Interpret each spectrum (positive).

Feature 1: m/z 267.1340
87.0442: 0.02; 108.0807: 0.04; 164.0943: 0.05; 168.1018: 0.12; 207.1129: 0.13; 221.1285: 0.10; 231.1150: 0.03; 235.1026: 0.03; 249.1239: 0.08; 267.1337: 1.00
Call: Ion C13H19N2O4+, likely [M+H]+ of C13H18N2O4; structure open. Elutes at 2.5 min.
Peak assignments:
  87.0442 C4H7O2+
  108.0807 C7H10N+
  164.0943 C9H12N2O+•
  168.1018 C9H14NO2+ (loss of C4H5NO2)
  207.1129 C11H15N2O2+ (loss of C2H4O2)
  221.1285 C12H17N2O2+ (loss of CH2O2)
  249.1239 C13H17N2O3+ (loss of H2O)
  267.1337 C13H19N2O4+ precursor

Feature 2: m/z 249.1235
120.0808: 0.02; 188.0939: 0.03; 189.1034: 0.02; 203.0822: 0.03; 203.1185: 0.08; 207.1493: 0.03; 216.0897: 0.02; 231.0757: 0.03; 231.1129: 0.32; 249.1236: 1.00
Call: The ion is C13H17N2O3+. Elutes at 2.6 min.
Peak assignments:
  120.0808 C8H10N+
  188.0939 C11H12N2O+•
  203.0822 C11H11N2O2+ (loss of C2H6O)
  203.1185 C12H15N2O+ (loss of CH2O2)
  231.1129 C13H15N2O2+ (loss of H2O)
  249.1236 C13H17N2O3+ precursor

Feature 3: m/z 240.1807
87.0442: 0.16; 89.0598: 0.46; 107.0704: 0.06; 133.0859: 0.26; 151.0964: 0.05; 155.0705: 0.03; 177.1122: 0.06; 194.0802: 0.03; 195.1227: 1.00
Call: Ion C10H26NO5+, likely [M+NH4]+ of C10H22O5; structure open. Likely class: Organooxygen compounds. Elutes at 1.7 min.
Peak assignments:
  87.0442 C4H7O2+
  89.0598 C4H9O2+
  107.0704 C4H11O3+
  151.0964 C6H15O4+ (loss of C4H11NO)
  177.1122 C8H17O4+ (loss of C2H9NO)
  195.1227 C8H19O5+ (loss of C2H7N)
Chance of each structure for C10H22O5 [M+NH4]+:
  3,6,9,12-Tetraoxatetradecan-1-ol, CCOCCOCCOCCOCCO 43%
  not listed 57%

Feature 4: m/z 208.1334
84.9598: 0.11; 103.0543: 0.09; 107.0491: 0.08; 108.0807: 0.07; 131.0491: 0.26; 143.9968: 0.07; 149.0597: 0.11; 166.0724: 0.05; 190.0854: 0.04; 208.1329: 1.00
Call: The ion is C12H18NO2+. Elutes at 2.0 min.
Peak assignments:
  103.0543 C8H7+
  107.0491 C7H7O+
  108.0807 C7H10N+
  131.0491 C9H7O+ (loss of C3H11NO)
  149.0597 C9H9O2+ (loss of C3H9N)
  208.1329 C12H18NO2+ precursor

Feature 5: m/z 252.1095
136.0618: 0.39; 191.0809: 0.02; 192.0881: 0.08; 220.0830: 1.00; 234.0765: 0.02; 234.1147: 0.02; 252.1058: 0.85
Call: No confident match or formula. Elutes at 1.2 min.

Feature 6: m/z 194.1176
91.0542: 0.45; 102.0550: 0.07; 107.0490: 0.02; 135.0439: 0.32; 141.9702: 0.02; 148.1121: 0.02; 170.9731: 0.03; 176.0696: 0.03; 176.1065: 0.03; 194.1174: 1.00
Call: The ion is C11H16NO2+. Elutes at 2.0 min.
Peak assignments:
  91.0542 C7H7+
  102.0550 C4H8NO2+ (loss of C7H8)
  135.0439 C8H7O2+ (loss of C3H9N)
  176.1065 C11H14NO+ (loss of H2O)
  194.1174 C11H16NO2+ precursor

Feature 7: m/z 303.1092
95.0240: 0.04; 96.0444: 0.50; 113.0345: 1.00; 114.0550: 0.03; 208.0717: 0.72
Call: C14H15N4O4+ fits the precursor and fragments; [M+H]+ of C14H14N4O4. Structure not assigned. Elutes at 1.7 min.
Peak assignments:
  95.0240 C4H3N2O+
  96.0444 C5H6NO+
  113.0345 C4H5N2O2+
  208.0717 C9H10N3O3+ (loss of C5H5NO)

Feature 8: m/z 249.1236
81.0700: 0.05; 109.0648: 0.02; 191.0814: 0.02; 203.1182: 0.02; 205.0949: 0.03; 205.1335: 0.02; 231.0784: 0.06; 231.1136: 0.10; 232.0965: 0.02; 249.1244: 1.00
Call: The ion is C13H17N2O3+. Elutes at 2.1 min.
Peak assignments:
  81.0700 C6H9+
  109.0648 C7H9O+
  191.0814 C10H11N2O2+ (loss of C3H6O)
  203.1182 C12H15N2O+ (loss of CH2O2)
  205.1335 C12H17N2O+ (loss of CO2)
  231.1136 C13H15N2O2+ (loss of H2O)
  232.0965 C13H14NO3+ (loss of NH3)
  249.1244 C13H17N2O3+ precursor

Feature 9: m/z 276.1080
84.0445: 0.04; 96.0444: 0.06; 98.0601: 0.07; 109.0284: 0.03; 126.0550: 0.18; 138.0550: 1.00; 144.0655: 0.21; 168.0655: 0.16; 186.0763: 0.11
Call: The ion is C11H18NO7+. Likely class: Organooxygen compounds. Elutes at 1.4 min.
Peak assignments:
  84.0445 C4H6NO+
  96.0444 C5H6NO+
  98.0601 C5H8NO+
  126.0550 C6H8NO2+
  138.0550 C7H8NO2+
  144.0655 C6H10NO3+
  168.0655 C8H10NO3+
  186.0763 C8H12NO4+ (loss of C3H6O3)

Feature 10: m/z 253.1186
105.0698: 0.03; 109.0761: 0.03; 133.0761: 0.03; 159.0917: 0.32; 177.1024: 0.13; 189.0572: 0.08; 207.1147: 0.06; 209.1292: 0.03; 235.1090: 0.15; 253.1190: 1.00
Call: The ion is C12H17N2O4+. Elutes at 1.1 min.
Peak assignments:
  105.0698 C8H9+
  109.0761 C6H9N2+
  133.0761 C8H9N2+
  159.0917 C10H11N2+ (loss of C2H6O4)
  177.1024 C10H13N2O+ (loss of C2H4O3)
  209.1292 C11H17N2O2+ (loss of CO2)
  253.1190 C12H17N2O4+ precursor

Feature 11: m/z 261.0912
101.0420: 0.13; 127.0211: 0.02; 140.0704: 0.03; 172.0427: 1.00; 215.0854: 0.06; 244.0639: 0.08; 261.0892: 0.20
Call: Ion C10H17N2O4S+, likely [M+H]+ of C10H16N2O4S; structure open. Likely class: Carboxylic acids and derivatives. Elutes at 1.3 min.
Peak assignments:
  101.0420 C5H9S+
  172.0427 C7H10NO2S+ (loss of C3H7NO2)
  215.0854 C9H15N2O2S+ (loss of CH2O2)
  244.0639 C10H14NO4S+ (loss of NH3)
  261.0892 C10H17N2O4S+ precursor

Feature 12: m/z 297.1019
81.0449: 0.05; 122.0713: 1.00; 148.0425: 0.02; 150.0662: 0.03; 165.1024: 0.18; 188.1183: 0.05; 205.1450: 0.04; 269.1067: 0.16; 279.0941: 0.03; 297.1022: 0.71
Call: The ion is C12H17N4O3S+. Likely class: Diazines. Elutes at 1.1 min.
Peak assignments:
  81.0449 C4H5N2+
  122.0713 C6H8N3+
  165.1024 C9H13N2O+
  188.1183 C11H14N3+
  205.1450 C11H17N4+ (loss of CO3S)
  269.1067 C11H17N4O2S+ (loss of CO)
  297.1022 C12H17N4O3S+ precursor

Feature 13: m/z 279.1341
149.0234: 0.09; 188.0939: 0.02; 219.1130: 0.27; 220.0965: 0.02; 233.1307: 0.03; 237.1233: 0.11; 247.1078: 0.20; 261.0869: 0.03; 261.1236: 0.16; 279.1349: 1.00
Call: Ion C14H19N2O4+, likely [M+H]+ of C14H18N2O4; structure open. Elutes at 2.6 min.
Peak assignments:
  149.0234 C8H5O3+
  219.1130 C12H15N2O2+ (loss of C2H4O2)
  220.0965 C12H14NO3+ (loss of C2H5NO)
  237.1233 C12H17N2O3+ (loss of C2H2O)
  247.1078 C13H15N2O3+ (loss of CH4O)
  261.1236 C14H17N2O3+ (loss of H2O)
  279.1349 C14H19N2O4+ precursor

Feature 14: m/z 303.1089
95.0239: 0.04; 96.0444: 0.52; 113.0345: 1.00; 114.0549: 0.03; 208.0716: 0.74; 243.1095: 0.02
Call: C14H15N4O4+ fits the precursor and fragments; [M+H]+ of C14H14N4O4. Structure not assigned. Elutes at 1.8 min.
Peak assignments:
  95.0239 C4H3N2O+
  96.0444 C5H6NO+
  113.0345 C4H5N2O2+
  208.0716 C9H10N3O3+ (loss of C5H5NO)

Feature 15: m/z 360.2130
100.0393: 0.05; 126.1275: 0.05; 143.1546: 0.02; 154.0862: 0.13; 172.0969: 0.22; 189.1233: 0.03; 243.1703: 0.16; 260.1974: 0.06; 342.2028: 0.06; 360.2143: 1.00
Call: The ion is C16H30N3O6+. Likely class: Carboxylic acids and derivatives. Elutes at 1.1 min.
Peak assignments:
  100.0393 C4H6NO2+
  126.1275 C8H16N+
  143.1546 C8H19N2+
  154.0862 C8H12NO2+
  172.0969 C8H14NO3+
  189.1233 C8H17N2O3+
  243.1703 C12H23N2O3+
  260.1974 C12H26N3O3+
  342.2028 C16H28N3O5+ (loss of H2O)
  360.2143 C16H30N3O6+ precursor

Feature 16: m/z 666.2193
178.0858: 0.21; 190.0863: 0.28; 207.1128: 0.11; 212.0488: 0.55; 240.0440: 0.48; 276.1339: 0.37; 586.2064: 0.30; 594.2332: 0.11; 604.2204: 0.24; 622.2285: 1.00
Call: Not annotated. Elutes at 1.3 min.

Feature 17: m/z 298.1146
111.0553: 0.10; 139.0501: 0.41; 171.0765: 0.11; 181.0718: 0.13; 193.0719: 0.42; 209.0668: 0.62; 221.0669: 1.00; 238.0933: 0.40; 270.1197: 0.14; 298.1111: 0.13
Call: The ion is C11H16N5O5+. Elutes at 2.3 min.
Peak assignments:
  111.0553 C5H7N2O+
  139.0501 C6H7N2O2+
  171.0765 C7H11N2O3+
  181.0718 C7H9N4O2+
  193.0719 C8H9N4O2+
  209.0668 C8H9N4O3+ (loss of C3H7NO2)
  221.0669 C9H9N4O3+ (loss of C2H7NO2)
  238.0933 C9H12N5O3+ (loss of C2H4O2)
  270.1197 C10H16N5O4+ (loss of CO)
  298.1111 C11H16N5O5+ precursor

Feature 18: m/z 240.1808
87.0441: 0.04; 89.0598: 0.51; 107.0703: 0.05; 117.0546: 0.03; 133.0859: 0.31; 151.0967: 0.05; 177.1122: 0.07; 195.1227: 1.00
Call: Ion C10H26NO5+, likely [M+NH4]+ of C10H22O5; structure open. Likely class: Organooxygen compounds. Elutes at 1.6 min.
Peak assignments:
  89.0598 C4H9O2+
  107.0703 C4H11O3+
  151.0967 C6H15O4+ (loss of C4H11NO)
  177.1122 C8H17O4+ (loss of C2H9NO)
  195.1227 C8H19O5+ (loss of C2H7N)
Chance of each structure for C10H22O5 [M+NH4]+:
  3,6,9,12-Tetraoxatetradecan-1-ol, CCOCCOCCOCCOCCO 43%
  not listed 57%

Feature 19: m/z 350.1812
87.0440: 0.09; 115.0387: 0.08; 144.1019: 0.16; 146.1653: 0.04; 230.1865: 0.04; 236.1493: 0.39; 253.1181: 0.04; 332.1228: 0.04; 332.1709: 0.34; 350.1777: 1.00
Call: No annotation. Elutes at 1.7 min.

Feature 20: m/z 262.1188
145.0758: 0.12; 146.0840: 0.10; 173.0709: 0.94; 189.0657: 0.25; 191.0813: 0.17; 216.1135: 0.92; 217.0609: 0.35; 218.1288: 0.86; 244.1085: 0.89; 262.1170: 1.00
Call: Ion C13H16N3O3+, likely [M+H]+ of C13H15N3O3; structure open. Elutes at 2.2 min.
Peak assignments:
  145.0758 C9H9N2+
  146.0840 C9H10N2+•
  173.0709 C10H9N2O+ (loss of C3H7NO2)
  189.0657 C10H9N2O2+ (loss of C3H7NO)
  191.0813 C10H11N2O2+ (loss of C3H5NO)
  216.1135 C12H14N3O+ (loss of CH2O2)
  217.0609 C11H9N2O3+ (loss of C2H7N)
  218.1288 C12H16N3O+ (loss of CO2)
  244.1085 C13H14N3O2+ (loss of H2O)
  262.1170 C13H16N3O3+ precursor

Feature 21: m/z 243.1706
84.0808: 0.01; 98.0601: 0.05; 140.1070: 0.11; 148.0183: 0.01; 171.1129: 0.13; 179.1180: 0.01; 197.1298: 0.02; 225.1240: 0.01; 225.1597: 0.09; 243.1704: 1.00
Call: The ion is C12H23N2O3+. Elutes at 1.3 min.
Peak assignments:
  84.0808 C5H10N+
  98.0601 C5H8NO+
  140.1070 C8H14NO+
  171.1129 C8H15N2O2+ (loss of C4H8O)
  179.1180 C10H15N2O+ (loss of C2H8O2)
  225.1597 C12H21N2O2+ (loss of H2O)
  243.1704 C12H23N2O3+ precursor

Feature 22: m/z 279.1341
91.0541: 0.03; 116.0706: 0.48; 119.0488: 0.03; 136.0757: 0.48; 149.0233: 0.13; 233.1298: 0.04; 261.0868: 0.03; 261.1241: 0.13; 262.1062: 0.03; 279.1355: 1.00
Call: Tentative: tyrosyl-proline (C14H18N2O4, [M+H]+), NC(Cc1ccc(O)cc1)C(=O)N1CCCC1C(=O)O, or a close isomer. (Organic acids and derivatives > Carboxylic acids and derivatives). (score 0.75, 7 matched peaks). Elutes at 2.3 min.
Peak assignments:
  91.0541 C7H7+
  116.0706 C5H10NO2+
  119.0488 C8H7O+
  136.0757 C8H10NO+
  149.0233 C8H5O3+
  279.1355 C14H19N2O4+ precursor

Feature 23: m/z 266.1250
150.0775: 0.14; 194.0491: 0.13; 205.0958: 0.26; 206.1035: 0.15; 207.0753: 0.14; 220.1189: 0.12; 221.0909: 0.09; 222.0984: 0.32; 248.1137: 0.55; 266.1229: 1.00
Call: Not annotated. Elutes at 1.8 min.

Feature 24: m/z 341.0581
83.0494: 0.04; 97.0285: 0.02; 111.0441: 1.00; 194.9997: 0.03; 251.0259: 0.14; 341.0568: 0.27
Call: No confident match or formula. Elutes at 1.3 min.

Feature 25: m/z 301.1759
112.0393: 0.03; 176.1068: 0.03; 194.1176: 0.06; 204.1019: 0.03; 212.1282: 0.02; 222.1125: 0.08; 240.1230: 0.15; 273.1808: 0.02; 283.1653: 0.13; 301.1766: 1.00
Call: The ion is C14H25N2O5+. Elutes at 2.1 min.
Peak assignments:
  112.0393 C5H6NO2+
  176.1068 C11H14NO+
  194.1176 C11H16NO2+
  204.1019 C12H14NO2+ (loss of C2H11NO3)
  212.1282 C11H18NO3+ (loss of C3H7NO2)
  222.1125 C12H16NO3+ (loss of C2H9NO2)
  240.1230 C12H18NO4+ (loss of C2H7NO)
  273.1808 C13H25N2O4+ (loss of CO)
  283.1653 C14H23N2O4+ (loss of H2O)
  301.1766 C14H25N2O5+ precursor

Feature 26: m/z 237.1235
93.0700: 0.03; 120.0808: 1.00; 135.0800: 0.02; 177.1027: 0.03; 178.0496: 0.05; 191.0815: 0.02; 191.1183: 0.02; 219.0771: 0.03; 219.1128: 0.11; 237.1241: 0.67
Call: Ion C12H17N2O3+, likely [M+H]+ of C12H16N2O3; structure open. Elutes at 2.1 min.
Peak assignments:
  120.0808 C8H10N+
  178.0496 C9H8NO3+ (loss of C3H9N)
  219.1128 C12H15N2O2+ (loss of H2O)
  237.1241 C12H17N2O3+ precursor

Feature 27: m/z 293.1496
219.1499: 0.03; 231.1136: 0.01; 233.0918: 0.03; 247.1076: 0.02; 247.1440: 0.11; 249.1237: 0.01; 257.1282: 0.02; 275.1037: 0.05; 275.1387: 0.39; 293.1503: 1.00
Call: The ion is C15H21N2O4+. Elutes at 2.4 min.
Peak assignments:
  219.1499 C13H19N2O+ (loss of C2H2O3)
  233.0918 C12H13N2O3+ (loss of C3H8O)
  247.1076 C13H15N2O3+ (loss of C2H6O)
  247.1440 C14H19N2O2+ (loss of CH2O2)
  257.1282 C15H17N2O2+ (loss of 2 H2O)
  275.1387 C15H19N2O3+ (loss of H2O)
  293.1503 C15H21N2O4+ precursor

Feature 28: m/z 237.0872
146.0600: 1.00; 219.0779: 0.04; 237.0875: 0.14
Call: The ion is C11H13N2O4+. Elutes at 1.0 min.
Peak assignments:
  146.0600 C9H8NO+ (loss of C2H5NO3)
  237.0875 C11H13N2O4+ precursor
Chance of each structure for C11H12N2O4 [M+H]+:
  3-(3-hydroxy-2-oxo-2,3-dihydro-1H-indol-3-yl)-alanine, NC(CC1(O)C(=O)Nc2ccccc21)C(=O)O 34%
  O=C(O)C(Cc1c[nH]c2ccc(O)cc12)NO 6%
  Formylkynurenine, NC(CC(=O)c1ccccc1NC=O)C(=O)O 4%
  not listed 56%

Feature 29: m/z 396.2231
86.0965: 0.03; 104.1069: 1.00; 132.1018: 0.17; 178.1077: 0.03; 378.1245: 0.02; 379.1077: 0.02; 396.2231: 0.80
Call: The ion is best explained as C17H34NO9+. Elutes at 2.3 min.
Peak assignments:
  104.1069 C5H14NO+
  132.1018 C6H14NO2+
  396.2231 C17H34NO9+ precursor

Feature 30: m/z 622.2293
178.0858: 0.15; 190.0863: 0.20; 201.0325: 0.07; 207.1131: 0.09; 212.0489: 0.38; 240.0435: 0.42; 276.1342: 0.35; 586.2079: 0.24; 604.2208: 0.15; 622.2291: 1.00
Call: Precursor ion composition C29H35F3N5O5S+; no structure assigned. Elutes at 1.5 min.
Peak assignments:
  178.0858 C10H12NO2+
  586.2079 C29H31F3N5O3S+ (loss of 2 H2O)
  604.2208 C29H33F3N5O4S+ (loss of H2O)
  622.2291 C29H35F3N5O5S+ precursor

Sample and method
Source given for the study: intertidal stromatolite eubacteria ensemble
MS platform: Q Exactive
Site: S8
Setting: stromatolite barrage pool
Material: pool water (dissolved organic matter)
Method: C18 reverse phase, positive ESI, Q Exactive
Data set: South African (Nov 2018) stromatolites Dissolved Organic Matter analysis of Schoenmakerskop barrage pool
